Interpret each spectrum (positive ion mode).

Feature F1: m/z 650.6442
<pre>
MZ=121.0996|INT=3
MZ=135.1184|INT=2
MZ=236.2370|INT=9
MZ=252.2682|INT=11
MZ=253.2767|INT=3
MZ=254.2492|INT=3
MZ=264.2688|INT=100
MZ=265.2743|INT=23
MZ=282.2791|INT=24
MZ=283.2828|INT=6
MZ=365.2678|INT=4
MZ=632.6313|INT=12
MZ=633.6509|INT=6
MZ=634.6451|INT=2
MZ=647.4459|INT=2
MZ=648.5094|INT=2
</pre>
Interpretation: Level 3: Cer 18:1;O2/24:0 | C42H83NO3 | [M+H]+. Eluted at 11.3 min.
Peak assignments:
  m/z 282.2791 C18H36NO+
  m/z 264.2688 C18H34N+
  m/z 236.2370 C16H30N+

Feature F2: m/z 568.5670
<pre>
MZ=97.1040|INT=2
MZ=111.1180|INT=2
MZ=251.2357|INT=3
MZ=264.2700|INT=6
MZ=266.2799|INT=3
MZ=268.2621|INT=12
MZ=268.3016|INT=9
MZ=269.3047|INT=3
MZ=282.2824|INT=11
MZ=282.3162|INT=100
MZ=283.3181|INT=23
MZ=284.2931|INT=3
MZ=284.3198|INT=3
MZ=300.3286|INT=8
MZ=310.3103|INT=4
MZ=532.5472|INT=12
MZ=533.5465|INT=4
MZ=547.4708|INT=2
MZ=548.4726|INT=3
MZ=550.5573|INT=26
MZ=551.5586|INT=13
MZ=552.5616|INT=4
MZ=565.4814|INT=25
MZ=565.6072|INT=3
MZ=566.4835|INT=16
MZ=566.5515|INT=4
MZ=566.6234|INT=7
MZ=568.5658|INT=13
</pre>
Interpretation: The ion is C36H74NO3+. (p = 0.98). Eluted at 11.2 min.
Peak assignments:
  m/z 568.5658 C36H74NO3+ (precursor)
  m/z 550.5573 C36H72NO2+ (H2O lost)
  m/z 532.5472 C36H70NO+ (2 H2O lost)
  m/z 282.3162 C19H40N+
  m/z 268.3016 C18H38N+
  m/z 264.2700 C18H34N+

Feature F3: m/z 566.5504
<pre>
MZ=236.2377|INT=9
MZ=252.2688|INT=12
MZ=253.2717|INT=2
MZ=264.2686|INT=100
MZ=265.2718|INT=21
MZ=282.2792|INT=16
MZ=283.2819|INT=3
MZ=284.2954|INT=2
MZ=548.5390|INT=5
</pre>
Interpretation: Cer 18:1;O2/18:0, C36H71NO3, [M+H]+; ceramide by its class-specific fragments. Double-bond positions are not determined. Eluted at 11.4 min.
Peak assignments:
  m/z 282.2792 C18H36NO+
  m/z 264.2686 C18H34N+
  m/z 252.2688 C17H34N+
  m/z 236.2377 C16H30N+

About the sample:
Sample origin: Homo sapiens
Mass spectrometer: maXis
Preparation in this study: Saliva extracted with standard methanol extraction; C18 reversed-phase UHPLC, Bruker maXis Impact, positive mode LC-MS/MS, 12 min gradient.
Time: time point 1
Extract: methanol
Treatment: before tooth brushing
Material: saliva
Study: SEED - Saliva Metabolomics
Keywords: SEED, Saliva
MassIVE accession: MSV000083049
